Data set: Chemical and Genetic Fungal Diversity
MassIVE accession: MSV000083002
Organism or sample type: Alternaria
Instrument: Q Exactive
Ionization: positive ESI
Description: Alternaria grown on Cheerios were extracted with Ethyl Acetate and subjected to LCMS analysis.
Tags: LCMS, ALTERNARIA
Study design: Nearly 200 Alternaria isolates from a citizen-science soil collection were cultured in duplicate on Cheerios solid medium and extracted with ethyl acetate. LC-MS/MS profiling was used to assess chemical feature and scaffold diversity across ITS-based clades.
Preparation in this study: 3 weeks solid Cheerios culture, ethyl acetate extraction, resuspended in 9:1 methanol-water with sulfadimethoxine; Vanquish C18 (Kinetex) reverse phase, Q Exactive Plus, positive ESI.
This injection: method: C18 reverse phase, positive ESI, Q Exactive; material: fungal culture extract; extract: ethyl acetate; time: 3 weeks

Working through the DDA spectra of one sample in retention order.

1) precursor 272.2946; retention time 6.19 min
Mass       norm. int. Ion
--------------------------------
272.295    100        C17H38NO+ precursor
258.052    2
255.065    1
241.050    1
231.173    1
230.058    1
227.070    1
95.085     1
85.101     5          C6H13+
81.070     1
71.086     8          C5H11+
69.070     1
62.060     22         C2H8NO+
57.070     10         C4H9+
Annotation: Likely formula C17H37NO ([M+H]+, ion C17H38NO+). Confidence 0.97.
Candidates for C17H37NO [M+H]+, with the chance of each: CCCCCCCCCCCCCC(C)NCCO (in silico): 0.12; 2-pentadecoxyethanamine, CCCCCCCCCCCCCCCOCCN: 0.10; not listed: 0.78

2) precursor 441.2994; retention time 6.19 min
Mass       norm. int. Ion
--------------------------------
441.301    47         C28H41O4+ precursor
423.363    14
197.081    14         C10H13O4+
173.154    26         C10H21O2+
135.117    14         C10H15+
127.112    18         C8H15O+
123.117    13         C9H15+
121.101    16         C9H13+
115.112    20         C7H15O+
109.101    31         C8H13+
107.086    17         C8H11+
95.085     26         C7H11+
81.070     19         C6H9+
59.049     100        C3H7O+
Annotation: Ion formula C28H41O4+; adduct and structure open. Confidence 0.93.

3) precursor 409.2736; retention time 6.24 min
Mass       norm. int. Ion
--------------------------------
409.271    18         C27H37O3+ precursor
350.255    18
349.252    100        C25H33O+ (C2H4O2 lost)
322.261    5
321.257    28         C24H33+ (C3H4O3 lost)
255.174    4          C18H23O+
213.127    12         C15H17O+
185.132    10         C14H17+
171.117    3
135.117    4          C10H15+
107.085    4          C8H11+
95.085     4
95.049     3
81.070     3
Annotation: Ion formula C27H37O3+; adduct and structure open. Confidence 0.96.

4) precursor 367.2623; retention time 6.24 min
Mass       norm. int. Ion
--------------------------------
367.262    100        C25H35O2+ precursor
350.255    7
349.252    39         C25H33O+ (H2O lost)
339.268    6          C24H35O+ (CO lost)
231.138    7          C15H19O2+
213.127    20         C15H17O+
185.132    8          C14H17+
163.148    6          C12H19+
135.117    10         C10H15+
119.085    6          C9H11+
109.101    7          C8H13+
107.085    8          C8H11+
95.085     11         C7H11+
81.070     7          C6H9+
Annotation: Ion formula C25H35O2+; adduct and structure open. Class: Prenol lipids. Confidence 1.00.

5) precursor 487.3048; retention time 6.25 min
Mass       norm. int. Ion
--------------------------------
487.302    13         C29H43O6+ precursor
469.295    15         C29H41O5+ (H2O lost)
427.284    14         C27H39O4+ (C2H4O2 lost)
410.276    16
409.273    91         C27H37O3+ (C2H6O3 lost)
286.188    10
285.185    100        C19H25O2+
267.174    41         C19H23O+
175.112    12         C12H15O+
119.085    12         C9H11+
113.060    16         C6H9O2+
111.080    10         C7H11O+
95.049     43         C6H7O+
67.054     13         C5H7+
Annotation: Ion formula C29H43O6+; adduct and structure open. Confidence 1.00.

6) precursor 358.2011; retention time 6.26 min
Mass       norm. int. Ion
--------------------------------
358.200    4          C21H28NO4+ precursor
317.208    17
295.098    8
290.091    4
272.080    16
214.107    6          C10H16NO4+
192.110    7
191.107    100        C12H15O2+
173.096    4          C12H13O+
161.096    20         C11H13O+
149.060    6          C9H9O2+
135.080    16         C9H11O+
95.085     4          C7H11+
81.070     5          C6H9+
Annotation: [M+NH4]+ of C21H24O4: Bisphenol A diglycidyl ether, CC(C)(c1ccc(OCC2CO2)cc1)c1ccc(OCC2CO2)cc1, or an isomer much like it. Confidence 0.93.
Candidates for C21H24O4 [M+NH4]+, with the chance of each: Bisphenol A diglycidyl ether, CC(C)(c1ccc(OCC2CO2)cc1)c1ccc(OCC2CO2)cc1: 0.49; CC(C)(c1ccc(O)c(CC2CO2)c1)c1ccc(O)c(CC2CO2)c1: 0.07; CC(C)(c1ccc(OCC2CO2)cc1)c1ccc(OC2COC2)cc1: 0.03; not listed: 0.41

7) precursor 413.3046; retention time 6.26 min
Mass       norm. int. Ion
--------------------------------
413.306    35         C27H41O3+ precursor
395.293    11         C27H39O2+ (H2O lost)
272.209    13
271.205    100        C19H27O+
254.198    10
253.195    79         C19H25+
159.117    14         C12H15+
157.101    21         C12H13+
147.117    13         C11H15+
145.101    8          C11H13+
133.101    8          C10H13+
121.101    12         C9H13+
109.101    10         C8H13+
107.085    8          C8H11+
Annotation: Ion formula C27H41O3+; adduct and structure open. Confidence 0.99.

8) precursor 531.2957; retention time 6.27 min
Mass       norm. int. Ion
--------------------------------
513.285    15         C30H41O7+ (H2O lost)
409.273    50         C27H37O3+
286.188    11
285.185    100        C19H25O2+
267.174    18         C19H23O+
249.164    9          C19H21+
225.163    21         C17H21+
195.003    9
191.106    40         C12H15O2+
173.096    9          C12H13O+
161.096    18         C11H13O+
113.060    9          C6H9O2+
107.085    10         C8H11+
95.049     19         C6H7O+
Annotation: Ion formula C30H43O8+; adduct and structure open. Confidence 0.98.

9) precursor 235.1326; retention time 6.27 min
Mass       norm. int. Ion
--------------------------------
235.133    100        C14H19O3+ precursor
217.086    12
203.106    12         C13H15O2+ (CH4O lost)
193.122    8          C12H17O2+ (C2H2O lost)
191.143    7          C13H19O+ (CO2 lost)
189.127    13         C13H17O+ (CH2O2 lost)
185.096    11         C13H13O+ (CH6O2 lost)
175.112    18         C12H15O+ (C2H4O2 lost)
161.096    8          C11H13O+ (C3H6O2 lost)
159.117    16         C12H15+ (C2H4O3 lost)
157.101    14         C12H13+ (C2H6O3 lost)
147.117    10         C11H15+ (C3H4O3 lost)
139.039    8          C7H7O3+ (C7H12 lost)
119.085    7          C9H11+
Annotation: Ion formula C14H19O3+; adduct and structure open. Class: Pyrans. Confidence 1.00.

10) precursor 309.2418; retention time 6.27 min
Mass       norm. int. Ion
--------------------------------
259.206    55         C18H27O+ (CH6O2 lost)
217.195    79         C16H25+ (C3H8O3 lost)
147.117    47         C11H15+
133.101    69         C10H13+
121.101    63         C9H13+
119.085    61         C9H11+
107.085    65         C8H11+
105.070    50         C8H9+
95.085     67         C7H11+
93.070     100        C7H9+
81.070     96         C6H9+
79.054     39         C6H7+
69.070     53         C5H9+
67.054     63         C5H7+
Annotation: Ion formula C19H33O3+; adduct and structure open. Confidence 1.00.

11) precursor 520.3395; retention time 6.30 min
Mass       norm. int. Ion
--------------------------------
520.339    24         C26H51NO7P+ precursor
502.329    6          C26H49NO6P+ (H2O lost)
337.274    1
258.110    1
185.077    2
184.073    100        C5H15NO4P+
125.000    5          C2H6O4P+
105.110    2
104.107    75         C5H14NO+
86.096     14         C5H12N+
60.081     5          C3H10N+
Annotation: lysophosphatidylcholine; LPC 18:2; C26H50NO7P; [M+H]+.

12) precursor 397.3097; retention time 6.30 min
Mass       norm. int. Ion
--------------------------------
397.310    49         C27H41O2+ precursor
379.299    15         C27H39O+ (H2O lost)
283.242    14         C21H31+
254.198    13
253.195    100        C19H25+
161.132    14         C12H17+
159.117    14         C12H15+
157.101    13         C12H13+
147.117    34         C11H15+
145.101    14         C11H13+
121.065    12         C8H9O+
109.101    15         C8H13+
81.070     12         C6H9+
69.070     28         C5H9+
Annotation: Ion formula C27H41O2+; adduct and structure open. Confidence 1.00.

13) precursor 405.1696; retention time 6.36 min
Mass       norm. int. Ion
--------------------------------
405.169    43         C25H25O5+ precursor
338.110    4
337.107    23         C20H17O5+ (C5H8 lost)
319.096    7          C20H15O4+ (C5H10O lost)
306.279    3
247.096    5          C14H15O4+
229.086    15         C14H13O3+
221.081    22         C12H13O4+
221.046    6
204.074    7
203.106    11         C13H15O2+
203.070    100        C12H11O3+
146.081    4
86.060     4
Annotation: Ion formula C25H25O5+; adduct and structure open. Confidence 0.93.

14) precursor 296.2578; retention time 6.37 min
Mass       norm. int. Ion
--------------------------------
296.258    26         C18H34NO2+ precursor
279.232    100        C18H31O2+ (NH3 lost)
169.122    26         C10H17O2+
135.117    35         C10H15+
127.112    52         C8H15O+
123.117    27         C9H15+
121.101    25         C9H13+
109.101    57         C8H13+
107.085    24         C8H11+
95.085     73         C7H11+
81.070     67         C6H9+
71.086     27         C5H11+
67.054     46         C5H7+
57.070     61         C4H9+
Annotation: Ion formula C18H34NO2+; adduct and structure open. Confidence 1.00.

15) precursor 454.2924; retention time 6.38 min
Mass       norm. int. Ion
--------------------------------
393.239    3
314.277    13
313.273    100        C19H37O3+
282.279    9          C18H36NO+
175.123    5
155.010    7          C3H8O5P+
109.101    4          C8H13+
95.085     6          C7H11+
85.101     6          C6H13+
83.085     4
81.070     4          C6H9+
71.086     8          C5H11+
62.060     20         C2H8NO+
57.070     9          C4H9+
Annotation: Lipid: LPE 16:0 (C21H44NO7P, [M+H]+). Branching and the place of the chain on the backbone are not determined.

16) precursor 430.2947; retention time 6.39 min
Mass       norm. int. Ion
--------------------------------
430.296    10         C26H40NO4+ precursor
413.295    20
412.284    73         C26H38NO3+ (H2O lost)
394.273    10         C26H36NO2+ (2 H2O lost)
358.237    11         C22H32NO3+ (C4H8O lost)
340.227    12         C22H30NO2+ (C4H10O2 lost)
316.227    8          C20H30NO2+
271.205    40
253.195    21
214.107    100        C10H16NO4+
182.117    12         C10H16NO2+
170.117    28         C9H16NO2+
161.132    13         C12H17+
157.101    8
Annotation: Level 3: C26H39NO4 | [M+H]+ | C1(C(=O)c2c(O)c(C(C)CC)n(C)c2O)C2C(C)CC(C)CC2C=CC1C1(C)OC1C or isomer

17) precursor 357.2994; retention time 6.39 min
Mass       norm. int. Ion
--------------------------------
339.289    87         C21H39O3+ (H2O lost)
265.252    100        C18H33O+ (C3H8O3 lost)
247.242    83         C18H31+
149.132    42         C11H17+
135.117    82         C10H15+
121.101    92         C9H13+
109.101    53         C8H13+
107.085    35         C8H11+
97.101     53         C7H13+
95.085     80         C7H11+
83.085     69         C6H11+
81.070     70         C6H9+
69.070     62         C5H9+
67.054     39         C5H7+
Annotation: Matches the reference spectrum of MG 18:1: C21H40O4, ion [M+H]+. The chain is known only by its carbons and double bonds.

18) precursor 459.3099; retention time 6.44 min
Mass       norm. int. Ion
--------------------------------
281.138    20         C15H21O5+
183.101    78         C10H15O3+
165.091    100        C10H13O2+
147.080    63         C10H11O+
137.096    37         C9H13O+
123.080    18         C8H11O+
123.044    53         C7H7O2+
119.085    41         C9H11+
109.101    25         C8H13+
97.028     19         C5H5O2+
95.085     26         C7H11+
93.070     26         C7H9+
81.070     39         C6H9+
67.054     26         C5H7+
Annotation: Ion formula C28H43O5+; adduct and structure open. Confidence 0.96.

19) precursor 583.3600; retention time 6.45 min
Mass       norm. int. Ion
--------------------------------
583.359    100        C33H52NaO7+ precursor
540.373    7
539.370    47         C32H52NaO5+ (CO2 lost)
498.361    2
497.360    13         C30H50NaO4+ (C3H2O3 lost)
479.349    3          C30H48NaO3+
257.189    1
127.000    2          C3H4NaO4+
109.101    1
95.085     1
70.065     1
Annotation: Likely formula C33H52O7 ([M+Na]+, ion C33H52NaO7+). Confidence 0.93.

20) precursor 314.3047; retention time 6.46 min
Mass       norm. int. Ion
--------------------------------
314.305    39         C19H40NO2+ precursor
297.297    11
296.294    100        C19H38NO+ (H2O lost)
273.076    11
268.096    4
149.060    7
109.101    4
100.076    12
95.085     7
86.060     7          C4H8NO+
85.101     6          C6H13+
81.070     4
71.086     8          C5H11+
57.070     10         C4H9+
Annotation: Level 3: related to SPB 18:0;O, with +CO (+27.9949 Da). So [M+H]+ of C19H39NO2. The link is tentative.

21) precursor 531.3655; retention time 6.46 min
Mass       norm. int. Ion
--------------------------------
531.365    100        C30H52NaO6+ precursor
495.333    2
409.270    2
335.190    2
285.184    3          C19H25O2+
226.113    2
225.109    34         C10H18NaO4+
197.081    2          C10H13O4+
195.003    3
151.075    2          C9H11O2+
119.085    1          C9H11+
95.086     2          C7H11+
83.085     1          C6H11+
81.070     2          C6H9+
Annotation: Likely formula C30H52O6 ([M+Na]+, ion C30H52NaO6+). Confidence 0.92.

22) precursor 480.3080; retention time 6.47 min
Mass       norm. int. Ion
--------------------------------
340.292    13
339.289    100        C21H39O3+
308.294    5          C20H38NO+
144.102    7          C7H14NO2+
135.117    5          C10H15+
121.101    6          C9H13+
109.101    5          C8H13+
97.101     7          C7H13+
95.085     9          C7H11+
83.085     9          C6H11+
81.070     8          C6H9+
69.070     9          C5H9+
67.054     5          C5H7+
57.070     5          C4H9+
Annotation: Level 3: LPE 18:1 | C23H46NO7P | [M+H]+. The chain is known only by its carbons and double bonds.

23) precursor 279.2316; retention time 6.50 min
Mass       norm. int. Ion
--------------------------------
279.232    49         C18H31O2+ precursor
261.221    9          C18H29O+ (H2O lost)
173.132    12
137.132    20         C10H17+
135.117    11         C10H15+
123.117    27         C9H15+
121.101    13         C9H13+
109.101    42         C8H13+
107.085    16         C8H11+
95.085     100        C7H11+
93.070     15         C7H9+
81.070     100        C6H9+
69.070     11         C5H9+
67.054     71         C5H7+
Annotation: Ion formula C18H31O2+; adduct and structure open. Confidence 1.00.

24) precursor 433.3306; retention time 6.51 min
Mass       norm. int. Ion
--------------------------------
416.324    6
415.320    29         C27H43O3+ (H2O lost)
357.278    6          C24H37O2+ (C3H8O2 lost)
274.224    12
273.221    100        C19H29O+
272.209    7
271.206    3
256.214    3
255.210    25         C19H27+
161.132    22         C12H17+
159.117    4
147.117    5          C11H15+
113.060    5          C6H9O2+
85.065     5          C5H9O+
Annotation: Likely formula C27H44O4 ([M+H]+, ion C27H45O4+). Confidence 0.96.

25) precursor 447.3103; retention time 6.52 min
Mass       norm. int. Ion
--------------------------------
447.310    10         C27H43O5+ precursor
430.303    6
429.299    32         C27H41O4+ (H2O lost)
371.257    9          C24H35O3+ (C3H8O2 lost)
288.204    13
287.200    100        C19H27O2+
286.188    4
269.190    3
251.179    3
161.132    3
121.101    3
113.060    8          C6H9O2+
107.085    5          C8H11+
85.065     8          C5H9O+
Annotation: Ion formula C27H43O5+; adduct and structure open. Class: Steroids and steroid derivatives. Confidence 1.00.

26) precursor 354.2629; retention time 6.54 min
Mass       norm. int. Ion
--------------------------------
354.264    43         C20H36NO4+ precursor
312.253    81         C18H34NO3+ (C2H2O lost)
242.138    38         C12H20NO4+
224.128    34         C12H18NO3+
200.128    100        C10H18NO3+
183.101    21         C10H15O3+
182.118    87         C10H16NO2+
109.101    28         C8H13+
99.080     20         C6H11O+
95.085     31         C7H11+
81.070     30         C6H9+
71.086     44         C5H11+
67.054     19         C5H7+
57.070     23         C4H9+
Annotation: Ion formula C20H36NO4+; adduct and structure open. Confidence 1.00.

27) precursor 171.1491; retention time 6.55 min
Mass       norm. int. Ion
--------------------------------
171.149    100        C9H19N2O+ precursor
153.091    6
148.977    7
130.050    15
125.096    7          C8H13O+ (CH6N2 lost)
125.060    5
111.080    7          C7H11O+ (C2H8N2 lost)
109.101    8          C8H13+ (CH6N2O lost)
107.086    11         C8H11+ (CH8N2O lost)
100.112    9          C6H14N+ (C3H5NO lost)
89.071     65         C3H9N2O+ (C6H10 lost)
84.044     9          C4H6NO+ (C5H13N lost)
83.085     11         C6H11+ (C3H8N2O lost)
72.044     35         C3H6NO+ (C6H13N lost)
Annotation: Likely formula C9H18N2O ([M+H]+, ion C9H19N2O+). Confidence 0.93.
Candidates for C9H18N2O [M+H]+, with the chance of each: 3-Cyclohexyl-1,1-dimethylurea, CN(C)C(=O)NC1CCCCC1: 0.14; not listed: 0.86

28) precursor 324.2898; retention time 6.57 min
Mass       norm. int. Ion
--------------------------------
324.289    20         C20H38NO2+ precursor
308.265    3
307.263    28         C20H35O2+ (NH3 lost)
123.117    3
121.101    3
109.101    6          C8H13+
95.085     15         C7H11+
93.070     3
83.086     4
81.070     14         C6H9+
69.070     6          C5H9+
67.054     9          C5H7+
62.060     100        C2H8NO+
55.055     3
Annotation: Ion formula C20H38NO2+; adduct and structure open. Confidence 1.00.

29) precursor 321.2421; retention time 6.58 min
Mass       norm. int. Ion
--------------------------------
321.242    100        C20H33O3+ precursor
303.231    6          C20H31O2+ (H2O lost)
265.180    19         C16H25O3+ (C4H8 lost)
257.080    4
183.102    7          C10H15O3+
179.143    52         C12H19O+
163.112    6          C11H15O+
155.070    4          C8H11O3+
127.039    5          C6H7O3+
123.080    17         C8H11O+
123.044    4          C7H7O2+
121.101    6          C9H13+
95.085     5          C7H11+
81.070     4          C6H9+
Annotation: Ion formula C20H33O3+; adduct and structure open. Confidence 1.00.

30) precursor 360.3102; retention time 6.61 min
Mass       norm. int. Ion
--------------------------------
342.300    87         C20H40NO3+ (H2O lost)
324.289    32         C20H38NO2+ (2 H2O lost)
319.220    21
282.279    100        C18H36NO+ (C2H6O3 lost)
265.251    23
264.268    68         C18H34N+ (C2H8O4 lost)
174.099    27
173.096    80
135.080    35
109.101    19         C8H13+
102.055    25         C4H8NO2+
95.085     26         C7H11+
81.070     21         C6H9+
60.045     78         C2H6NO+
Annotation: Level 3: C20H41NO4 | [M+H]+ | Cer 20:0;O3 or isomer.

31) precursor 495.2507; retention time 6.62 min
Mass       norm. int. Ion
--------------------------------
453.281    3
359.140    7
354.063    3
228.086    6
227.083    100        C12H16ClO2+
184.073    12         C9H12O4+•
173.096    11         C12H13O+
136.084    3
135.080    54         C9H11O+
109.101    2
107.049    4
104.107    9
95.085     2
57.070     2
Annotation: Likely formula C27H39ClO6 ([M+H]+, ion C27H40ClO6+). Confidence 0.96.
Candidates for C27H39ClO6 [M+H]+, with the chance of each: CCCCOCCOCC(O)COc1ccc(C(C)(C)c2ccc(OCC(O)CCl)cc2)cc1 (in silico): 0.22; not listed: 0.78

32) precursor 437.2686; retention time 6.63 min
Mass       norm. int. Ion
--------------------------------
437.269    27         C28H37O4+ precursor
375.268    19         C27H35O+ (CH2O3 lost)
373.252    13         C27H33O+ (CH2O2 + H2O lost)
333.257    32         C25H33+
263.179    16         C20H23+
251.143    50         C18H19O+
149.132    100        C11H17+
135.117    16         C10H15+
107.085    16         C8H11+
95.085     16         C7H11+
93.070     13         C7H9+
81.070     14         C6H9+
71.049     19         C4H7O+
69.070     13         C5H9+
Annotation: Tentative composition C28H37O4+. Confidence 0.76.

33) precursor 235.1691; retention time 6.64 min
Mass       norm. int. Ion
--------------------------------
235.169    100        C15H23O2+ precursor
217.086    5
203.107    3
193.122    2          C12H17O2+ (C3H6 lost)
189.127    3          C13H17O+ (C2H6O lost)
185.096    3
179.107    20         C11H15O2+ (C4H8 lost)
175.112    5          C12H15O+ (C3H8O lost)
161.096    2          C11H13O+ (C4H10O lost)
159.117    4          C12H15+ (C3H8O2 lost)
157.101    3          C12H13+ (C3H10O2 lost)
147.117    2          C11H15+ (C4H8O2 lost)
139.039    2
57.070     13         C4H9+
Annotation: Likely formula C15H22O2 ([M+H]+, ion C15H23O2+). Confidence 0.93.
Candidates for C15H22O2 [M+H]+, with the chance of each: 3,5-Ditert-butyl-4-hydroxybenzaldehyde, CC(C)(C)c1cc(C=O)cc(C(C)(C)C)c1O: 0.37; 3,5-Di-tert-butylsalicylaldehyde, CC(C)(C)c1cc(C=O)c(O)c(C(C)(C)C)c1: 0.19; 3,5-Di-tert-butylbenzoic acid, CC(C)(C)c1cc(C(=O)O)cc(C(C)(C)C)c1: 0.04; not listed: 0.40
